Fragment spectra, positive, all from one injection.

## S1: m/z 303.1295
56.0491	9 [C3H6N+]
60.0554	11
70.0650	100 [C4H8N+]
71.0493	10 [C4H7O+]
72.0809	10 [C4H10N+]
84.0806	8 [C5H10N+]
86.0968	7 [C5H12N+]
101.0244	7
110.0717	7 [C5H8N3+ (loss of C6H11NO6)]
112.0870	13 [C5H10N3+ (loss of C6H9NO6)]
303.1310	18 [C11H19N4O6+ precursor]
What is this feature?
Likely formula C11H18N4O6 ([M+H]+, ion C11H19N4O6+). Estimated probability 0.98. RT 9.6 min. CE 50.
Possible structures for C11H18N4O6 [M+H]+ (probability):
N=C(N)NCCCC(NC(=O)C(=O)CCC(=O)O)C(=O)O (in silico), p=0.08
N=C(N)NCCCC(NC(=O)CCC(=O)C(=O)O)C(=O)O (in silico), p=0.08
NC(N)=NCCCC(N)C(=O)OC(=O)CCC(=O)C(=O)O, p=0.03
none of these, p=0.81

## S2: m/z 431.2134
70.0650	100 [C4H8N+]
72.0808	9 [C4H10N+]
84.0810	11 [C5H10N+]
129.1023	5 [C6H13N2O+]
159.1127	9 [C7H15N2O2+]
218.9571	5
245.1131	31 [C10H17N2O5+ (loss of C8H14N2O3)]
Which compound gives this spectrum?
Likely formula C18H30N4O8 ([M+H]+, ion C18H31N4O8+). Estimated probability 1.00. RT 9.6 min. CE 50.
Possible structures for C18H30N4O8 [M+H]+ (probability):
CC(C)C(NC(=O)C(N)CO)C(=O)N1CCCC1C(=O)NC(CCC(=O)O)C(=O)O (in silico), p=0.15
none of these, p=0.85

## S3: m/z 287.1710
56.0494	2
70.0650	11 [C4H8N+]
81.0445	1
83.0602	12 [C4H7N2+]
84.0807	2
93.0446	9 [C5H5N2+ (loss of C7H18N2O4)]
95.0604	1
110.0711	100 [C5H8N3+ (loss of C7H15NO4)]
138.0658	1
148.0871	1
156.0768	3
193.1078	3
269.1070	1
What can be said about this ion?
Composition C12H23N4O4+; not identified further. Estimated probability 0.96. RT 9.8 min. CE 50.

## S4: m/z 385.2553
60.0555	9
70.0650	100 [C4H8N+]
72.0807	2
86.0963	15 [C5H12N+]
112.0872	2
114.1022	2
115.0861	3
116.0705	7 [C5H10NO2+]
130.0977	3
156.1126	2
158.0919	5 [C6H12N3O2+]
175.1188	25 [C6H15N4O2+]
183.1491	15 [C10H19N2O+]
211.1444	4
271.1771	4
367.2440	1
368.2311	3
385.2554	17 [C17H33N6O4+ precursor]
Identity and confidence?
Likely formula C17H32N6O4 ([M+H]+, ion C17H33N6O4+). Estimated probability 1.00. RT 9.8 min. CE 50.
Possible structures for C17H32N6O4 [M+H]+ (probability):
prolylisoleucylarginine, CCC(C)C(NC(=O)C1CCCN1)C(=O)NC(CCCN=C(N)N)C(=O)O, p=0.34
Pro-Leu-Arg, CC(C)CC(NC(=O)C1CCCN1)C(=O)NC(CCCN=C(N)N)C(=O)O, p=0.05
none of these, p=0.61

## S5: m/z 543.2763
70.0650	100 [C4H8N+]
84.0444	20 [C4H6NO+]
84.0809	11 [C5H10N+]
86.0597	9 [C4H8NO+]
86.0964	10 [C5H12N+]
115.0869	18 [C5H11N2O+]
226.1202	15
258.1080	13 [C10H16N3O5+]
259.0933	10 [C11H11N6O2+]
276.1185	8 [C10H18N3O6+]
Annotation?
Composition C23H39N6O9+; not identified further. Estimated probability 0.98. RT 9.6 min. CE 50.

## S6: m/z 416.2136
70.0651	100 [C4H8N+]
72.0809	14 [C4H10N+]
74.0600	11 [C3H8NO+]
84.0808	38 [C5H10N+]
86.0602	9 [C4H8NO+]
127.0867	26 [C6H11N2O+]
129.1021	36 [C6H13N2O+]
155.0818	17 [C7H11N2O2+]
186.1237	15 [C8H16N3O2+]
187.1080	31 [C8H15N2O3+]
What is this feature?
Likely formula C17H29N5O7 ([M+H]+, ion C17H30N5O7+). Estimated probability 0.93. RT 9.6 min. CE 50.

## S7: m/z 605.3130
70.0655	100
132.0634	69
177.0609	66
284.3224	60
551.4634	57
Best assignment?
No annotation. RT 9.8 min. CE 50.

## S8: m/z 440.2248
70.0650	100 [C4H8N+]
112.0870	4 [C5H10N3+]
115.0874	5 [C5H11N2O+]
158.0922	4 [C6H12N3O2+]
175.1178	4
202.7980	4
255.1432	7
440.2225	20 [C18H30N7O6+ precursor]
Which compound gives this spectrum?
Likely formula C18H29N7O6 ([M+H]+, ion C18H30N7O6+). Likely class: Polypeptides. Estimated probability 0.94. RT 9.6 min. CE 50.
Possible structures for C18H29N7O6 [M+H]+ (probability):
N=C(N)NCCCC(NC(=O)C1CCCN1C(=O)CNC(=O)C1CCC(=O)N1)C(=O)O (in silico), p=0.16
none of these, p=0.84

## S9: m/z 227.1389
58.0649	2
68.0492	1
69.0700	1 [C5H9+ (loss of C6H10N2O3)]
70.0650	100 [C4H8N+ (loss of C7H11NO3)]
81.0334	2
82.0651	1 [C5H8N+ (loss of C6H11NO3)]
84.0807	16 [C5H10N+ (loss of C6H9NO3)]
86.0962	6 [C5H12N+ (loss of C6H7NO3)]
110.0965	3
116.0703	1 [C5H10NO2+ (loss of C6H9NO)]
129.1020	3 [C6H13N2O+ (loss of C5H6O2)]
130.0862	4 [C6H12NO2+ (loss of C5H7NO)]
147.1129	4 [C6H15N2O2+ (loss of C5H4O)]
153.1385	1
183.1492	5
227.1389	1 [C11H19N2O3+ precursor]
What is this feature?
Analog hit: H-Pro-Val-OH | CC(C)C(NC(=O)C1CCCN1)C(=O)O | [M+H]+ | delta +12.0000 | +C. That gives C11H18N2O3 ([M+H]+). The formula is firmer than the structure. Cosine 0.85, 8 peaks. RT 9.7 min. CE 50.

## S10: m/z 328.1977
55.0543	14 [C4H7+]
70.0650	100 [C4H8N+]
72.0806	46 [C4H10N+]
114.0661	29 [C4H8N3O+]
116.0709	16 [C5H10NO2+]
138.1028	5 [C7H12N3+ (loss of C7H14N2O4)]
140.9238	4
166.0974	42 [C8H12N3O+ (loss of C6H14N2O3)]
184.1074	6 [C8H14N3O2+ (loss of C6H12N2O2)]
229.1298	81 [C9H17N4O3+ (loss of C5H9NO)]
293.1613	5 [C14H21N4O3+ (loss of H2O + NH3)]
303.9210	4
328.1989	15 [C14H26N5O4+ precursor]
Identity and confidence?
Likely formula C14H25N5O4 ([M+H]+, ion C14H26N5O4+). Estimated probability 0.92. RT 9.7 min. CE 50.
Possible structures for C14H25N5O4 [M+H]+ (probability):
CC1NC(=NCCCC(NC(=O)C(N)C(C)C)C(=O)O)NC1=O (in silico), p=0.10
none of these, p=0.90

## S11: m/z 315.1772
70.0650	100 [C4H8N+]
83.0520	5
86.0964	19 [C5H12N+]
112.0874	6 [C5H10N3+]
113.0705	9 [C5H9N2O+]
159.8962	6
175.1189	22 [C6H15N4O2+ (loss of C6H8N2O2)]
272.1714	31 [C11H22N5O3+ (loss of HNCO)]
Best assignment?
Likely formula C12H22N6O4 ([M+H]+, ion C12H23N6O4+). Estimated probability 0.98. RT 9.6 min. CE 50.

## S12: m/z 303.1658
70.0650	83 [C4H8N+]
72.0807	69 [C4H10N+]
84.0444	83 [C4H6NO+]
84.0806	31 [C5H10N+]
95.0593	15 [C5H7N2+]
96.0814	13 [C6H10N+]
101.0704	16 [C4H9N2O+]
110.0712	100 [C5H8N3+ (loss of C7H15NO5)]
120.0809	20 [C8H10N+ (loss of C4H13N3O5)]
120.9334	15
129.1026	46 [C6H13N2O+ (loss of C6H10N2O4)]
130.0500	62 [C5H8NO3+ (loss of C7H15N3O2)]
147.0772	36 [C5H11N2O3+ (loss of C7H12N2O2)]
152.9933	13
156.0766	38 [C6H10N3O2+ (loss of C6H13NO3)]
215.8027	14
Which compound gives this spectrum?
Likely formula C12H22N4O5 ([M+H]+, ion C12H23N4O5+). Estimated probability 0.99. RT 9.8 min. CE 50.
Possible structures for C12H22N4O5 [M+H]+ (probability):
Gly-Val-Gln, CC(C)C(NC(=O)CN)C(=O)NC(CCC(N)=O)C(=O)O, p=0.34
Val-Gly-Gln, CC(C)C(N)C(=O)NCC(=O)NC(CCC(N)=O)C(=O)O, p=0.05
none of these, p=0.61

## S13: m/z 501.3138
70.0651	100 [C4H8N+]
72.0806	82 [C4H10N+]
86.0962	15 [C5H12N+]
112.0872	41 [C5H10N3+]
129.1021	69 [C6H13N2O+]
328.1985	17
501.3151	49 [C21H41N8O6+ precursor]
Which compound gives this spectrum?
Likely formula C21H40N8O6 ([M+H]+, ion C21H41N8O6+). Likely class: Polypeptides. Estimated probability 0.98. RT 9.7 min. CE 50.

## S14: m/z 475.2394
69.0701	4
70.0287	9 [C3H4NO+]
72.0806	6 [C4H10N+]
74.0237	7 [C2H4NO2+]
86.0963	100 [C5H12N+]
88.0395	7 [C3H6NO2+]
116.0340	3
134.0448	8 [C4H8NO4+]
149.8403	3
199.1803	10 [C11H23N2O+]
249.0717	12 [C8H13N2O7+]
361.1064	3
Identity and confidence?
Composition C20H35N4O9+; not identified further. Likely class: Polypeptides. Estimated probability 1.00. RT 9.6 min. CE 50.

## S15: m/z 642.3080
68.0495	8 [C4H6N+]
70.0651	100 [C4H8N+]
71.9297	7
72.0807	13 [C4H10N+]
84.0444	11 [C4H6NO+]
86.0601	31 [C4H8NO+]
109.0017	7
127.0867	15 [C6H11N2O+]
137.9341	6
143.0814	14 [C6H11N2O2+]
155.0817	9 [C7H11N2O2+]
171.0763	19 [C7H11N2O3+]
187.1074	50 [C8H15N2O3+]
244.1286	15 [C10H18N3O4+]
270.2625	7
357.1791	24 [C18H23N5O3+•]
380.2975	8 [C15H38N7O4+]
What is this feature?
Likely formula C27H43N7O11 ([M+H]+, ion C27H44N7O11+). Estimated probability 0.90. RT 9.6 min. CE 50.

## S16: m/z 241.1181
55.0543	7 [C4H7+ (loss of C7H10N2O4)]
64.8837	8
67.0543	14 [C5H7+ (loss of C6H10N2O4)]
70.0650	18 [C4H8N+ (loss of C7H9NO4)]
72.0804	35 [C4H10N+ (loss of C7H7NO4)]
84.0443	85 [C4H6NO+ (loss of C7H11NO3)]
84.0806	100 [C5H10N+ (loss of C6H7NO4)]
86.0965	21 [C5H12N+ (loss of C6H5NO4)]
102.0549	8 [C4H8NO2+ (loss of C7H9NO2)]
110.0716	25
112.0761	23 [C6H10NO+ (loss of C5H7NO3)]
139.0501	26 [C6H7N2O2+ (loss of C5H10O2)]
195.1133	19 [C10H15N2O2+ (loss of CH2O2)]
223.1085	22
241.1191	15 [C11H17N2O4+ precursor]
Which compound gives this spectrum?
Composition C11H17N2O4+; not identified further. Estimated probability 1.00. RT 9.8 min. CE 50.

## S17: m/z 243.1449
70.0651	29 [C4H8N+ (loss of C6H11N3O3)]
84.0444	24 [C4H6NO+ (loss of C6H13N3O2)]
84.0806	80 [C5H10N+ (loss of C5H9N3O3)]
86.0964	17 [C5H12N+ (loss of C5H7N3O3)]
96.0442	12 [C5H6NO+ (loss of C5H13N3O2)]
96.0808	13 [C6H10N+ (loss of C4H9N3O3)]
98.0601	9 [C5H8NO+ (loss of C5H11N3O2)]
98.0963	100 [C6H12N+ (loss of C4H7N3O3)]
124.0753	14 [C7H10NO+ (loss of C3H9N3O2)]
129.1014	9 [C6H13N2O+ (loss of C4H6N2O2)]
139.0865	91 [C7H11N2O+ (loss of C3H8N2O2)]
167.0817	43 [C8H11N2O2+ (loss of C2H8N2O)]
209.0916	51
226.1201	24
Annotation?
Composition C10H19N4O3+; not identified further. Estimated probability 0.94. RT 9.7 min. CE 50.
Possible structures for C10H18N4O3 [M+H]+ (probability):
2-amino-N-(2-oxoazepan-3-yl)butanediamide, NC(=O)CC(N)C(=O)NC1CCCCNC1=O, p=0.20
none of these, p=0.80

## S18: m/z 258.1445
56.0495	2
67.0541	9 [C5H7+ (loss of C6H13N3O4)]
84.0443	52 [C4H6NO+ (loss of C7H14N2O3)]
84.0807	100 [C5H10N+ (loss of C6H10N2O4)]
112.0756	16 [C6H10NO+ (loss of C5H10N2O3)]
129.0662	3
129.1021	22 [C6H13N2O+ (loss of C5H7NO3)]
139.0501	17 [C6H7N2O2+ (loss of C5H13NO2)]
150.0914	4 [C9H12NO+ (loss of C2H8N2O3)]
167.0450	6
167.1182	4 [C9H15N2O+ (loss of C2H5NO3)]
177.1021	2
195.1128	21 [C10H15N2O2+ (loss of CH5NO2)]
213.1231	2
222.1241	3
223.1076	25 [C11H15N2O3+ (loss of H2O + NH3)]
241.1182	30 [C11H17N2O4+ (loss of NH3)]
258.1453	14 [C11H20N3O4+ precursor]
What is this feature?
Composition C11H20N3O4+; not identified further. May be an in-source fragment. Estimated probability 0.99. RT 9.8 min. CE 50.

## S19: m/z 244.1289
58.0650	4
70.0650	100 [C4H8N+ (loss of C6H10N2O4)]
84.0806	16 [C5H10N+ (loss of C5H8N2O4)]
110.0963	4 [C7H12N+ (loss of C3H6N2O4)]
130.0860	2
141.1021	6 [C7H13N2O+ (loss of C3H5NO3)]
147.1125	1
169.0968	2
Which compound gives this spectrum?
Composition C10H18N3O4+; not identified further. Estimated probability 0.99. RT 9.6 min. CE 50.

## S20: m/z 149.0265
43.0179	5 [C2H3O+ (loss of C3H6O2S)]
46.9949	8 [CH3S+ (loss of C4H6O3)]
57.0334	39 [C3H5O+ (loss of C2H4O2S)]
61.0105	30 [C2H5S+ (loss of C3H4O3)]
62.9898	22 [CH3OS+ (loss of C4H6O2)]
65.0054	71 [CH5OS+ (loss of C4H4O2)]
68.0253	7
73.0107	4 [C3H5S+ (loss of C2H4O3)]
75.0260	4 [C3H7S+ (loss of C2H2O3)]
85.0284	9 [C4H5O2+ (loss of CH4OS)]
86.0359	8
93.0699	3
103.0540	6
121.0318	18 [C4H9O2S+ (loss of CO)]
142.8467	3
149.0265	100 [C5H9O3S+ precursor]
Annotation?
Composition C5H9O3S+; not identified further. Estimated probability 0.99. RT 9.6 min. CE 50.

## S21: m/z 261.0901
56.0494	53
61.0105	27
70.0653	2
74.0602	1
84.0443	100 [C4H6NO+ (loss of C6H11NO3S)]
84.0806	2 [C5H10N+ (loss of C5H7NO4S)]
86.0964	11 [C5H12N+ (loss of C5H5NO4S)]
87.0264	3
94.0650	2 [C6H8N+ (loss of C4H9NO4S)]
102.0552	6 [C4H8NO2+ (loss of C6H9NO2S)]
104.0528	33 [C4H10NS+ (loss of C6H7NO4)]
122.0604	4 [C7H8NO+ (loss of C3H9NO3S)]
130.0497	8 [C5H8NO3+ (loss of C5H9NOS)]
133.0318	22 [C5H9O2S+ (loss of C5H8N2O2)]
139.0872	1 [C7H11N2O+ (loss of C3H6O3S)]
150.0582	28 [C5H12NO2S+ (loss of C5H5NO2)]
167.0816	26 [C8H11N2O2+ (loss of C2H6O2S)]
213.0868	13 [C9H13N2O4+ (loss of CH4S)]
Best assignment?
[M+H]+ of C10H16N2O4S. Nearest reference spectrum PyroGlu-Met, C(CC(NC(=O)C1CCC(=O)N1)C(=O)O)SC; the fit is partial, so an isomer is as likely. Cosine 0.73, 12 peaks. RT 9.6 min. CE 50.

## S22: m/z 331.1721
54.0378	7
58.0651	7 [C3H8N+]
60.0556	11
70.0650	100 [C4H8N+]
72.0807	9 [C4H10N+]
83.9719	7
84.0807	48 [C5H10N+]
112.0869	15 [C5H10N3+]
116.0706	25 [C5H10NO2+]
129.1023	19 [C6H13N2O+]
157.0603	8 [C6H9N2O3+ (loss of C6H14N4O2)]
158.0923	31 [C6H12N3O2+ (loss of C6H11N3O3)]
175.1197	19 [C6H15N4O2+ (loss of C6H8N2O3)]
229.0781	7
331.1720	24 [C12H23N6O5+ precursor]
Which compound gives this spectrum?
Likely formula C12H22N6O5 ([M+H]+, ion C12H23N6O5+). Estimated probability 0.96. RT 9.7 min. CE 50.

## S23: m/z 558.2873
68.0493	19 [C4H6N+]
84.0443	21 [C4H6NO+]
86.0599	100 [C4H8NO+]
86.0963	45 [C5H12N+]
101.0711	11 [C4H9N2O+]
129.0660	4
130.0498	32 [C5H8NO3+]
143.0815	64 [C6H11N2O2+]
143.1185	6 [C7H15N2O+]
147.0762	30 [C5H11N2O3+]
171.0765	73 [C7H11N2O3+]
188.1029	9 [C7H14N3O3+]
256.1657	8 [C12H22N3O3+]
260.1598	11 [C11H22N3O4+]
284.1590	23 [C11H20N6O3+•]
430.2307	14
Annotation?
Likely formula C23H39N7O9 ([M+H]+, ion C23H40N7O9+). Estimated probability 0.99. RT 9.6 min. CE 50.

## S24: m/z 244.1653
58.0651	3
70.0650	100 [C4H8N+ (loss of C7H14N2O3)]
84.0807	11 [C5H10N+ (loss of C6H12N2O3)]
110.0965	3
130.0864	1
141.1024	6 [C7H13N2O+ (loss of C4H9NO2)]
147.1127	1
169.0970	1
What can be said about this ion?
Composition C11H22N3O3+; not identified further. May be an in-source fragment. Estimated probability 1.00. RT 9.6 min. CE 50.

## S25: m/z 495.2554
70.0649	55 [C4H8N+]
78.0111	6
83.0604	12 [C4H7N2+]
110.0712	100 [C5H8N3+]
176.0821	18 [C9H10N3O+]
194.0925	16 [C9H12N3O2+]
221.1043	10 [C12H15NO3+•]
229.1537	7 [C11H21N2O3+]
239.1148	17 [C12H17NO4+•]
249.1001	9
250.0812	6 [C11H12N3O4+]
267.1102	18
315.2900	6
Annotation?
Likely formula C22H34N6O7 ([M+H]+, ion C22H35N6O7+). Estimated probability 0.99. RT 9.6 min. CE 50.

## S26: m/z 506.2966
70.0650	100 [C4H8N+]
84.0807	56 [C5H10N+]
90.0305	5
94.8919	5
129.1021	32 [C6H13N2O+]
136.0755	9 [C8H10NO+]
215.1392	45 [C10H19N2O3+]
286.2434	5
What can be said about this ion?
Likely formula C25H39N5O6 ([M+H]+, ion C25H40N5O6+). Likely class: Polypeptides. Estimated probability 0.98. RT 9.6 min. CE 50.
Possible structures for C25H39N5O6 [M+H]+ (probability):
CC(C)C(NC(=O)C1CCCN1C(=O)C(Cc1ccc(O)cc1)NC(=O)C(N)CCCCN)C(=O)O (in silico), p=0.10
CC(C)C(NC(=O)C1CCCN1C(=O)C(CCCCN)NC(=O)C(N)Cc1ccc(O)cc1)C(=O)O (in silico), p=0.06
none of these, p=0.84

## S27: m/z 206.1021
51.9521	12
55.0541	19 [C4H7+ (loss of C4H9NO5)]
56.0494	19 [C3H6N+ (loss of C5H10O5)]
72.0807	100 [C4H10N+ (loss of C4H6O5)]
73.0790	13
73.0839	79
74.0601	40 [C3H8NO+ (loss of C5H8O4)]
86.0601	53 [C4H8NO+ (loss of C4H8O4)]
96.8681	10
139.9418	12
188.0918	20 [C8H14NO4+ (loss of H2O)]
What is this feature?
Composition C8H16NO5+; not identified further. Estimated probability 0.99. RT 9.7 min. CE 50.

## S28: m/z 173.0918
56.0494	2
70.0650	100 [C4H8N+ (loss of C3H5NO3)]
110.0967	1
116.0706	22 [C5H10NO2+ (loss of C2H3NO)]
173.0920	2 [C7H13N2O3+ precursor]
Identity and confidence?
Glycyl-L-proline, NCC(=O)N1CCCC1C(=O)O or a close isomer (C7H12N2O3, [M+H]+). Estimated probability 0.95. RT 9.6 min. CE 50.
Possible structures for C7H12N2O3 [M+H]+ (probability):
Glycyl-L-proline, NCC(=O)N1CCCC1C(=O)O, p=0.95
none of these, p=0.05

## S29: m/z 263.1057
56.0494	3
70.0650	100 [C4H8N+ (loss of C6H11NO4S)]
74.0236	7 [C2H4NO2+ (loss of C8H15NO2S)]
75.0262	2
84.0442	4 [C4H6NO+ (loss of C6H13NO3S)]
102.0549	1
130.0497	7 [C5H8NO3+ (loss of C5H11NOS)]
149.0265	2
154.0737	2
166.0530	13 [C5H12NO3S+ (loss of C5H7NO)]
172.0844	3
199.1076	8 [C9H15N2O3+ (loss of CH4OS)]
263.1062	4 [C10H19N2O4S+ precursor]
What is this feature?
Likely formula C10H18N2O4S ([M+H]+, ion C10H19N2O4S+). Estimated probability 1.00. RT 9.7 min. CE 50.
Possible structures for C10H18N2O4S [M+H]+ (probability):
CS(=O)CCC(NC(=O)C1CCCN1)C(=O)O (in silico), p=0.21
none of these, p=0.79

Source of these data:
Sample origin: Escherichia coli
Mass spectrometer: Thermo Orbitrap Exploris 240
Sample metadata: strain: clinical isolate; dose: 4x MIC; time: 0 h; material: culture supernatant
Data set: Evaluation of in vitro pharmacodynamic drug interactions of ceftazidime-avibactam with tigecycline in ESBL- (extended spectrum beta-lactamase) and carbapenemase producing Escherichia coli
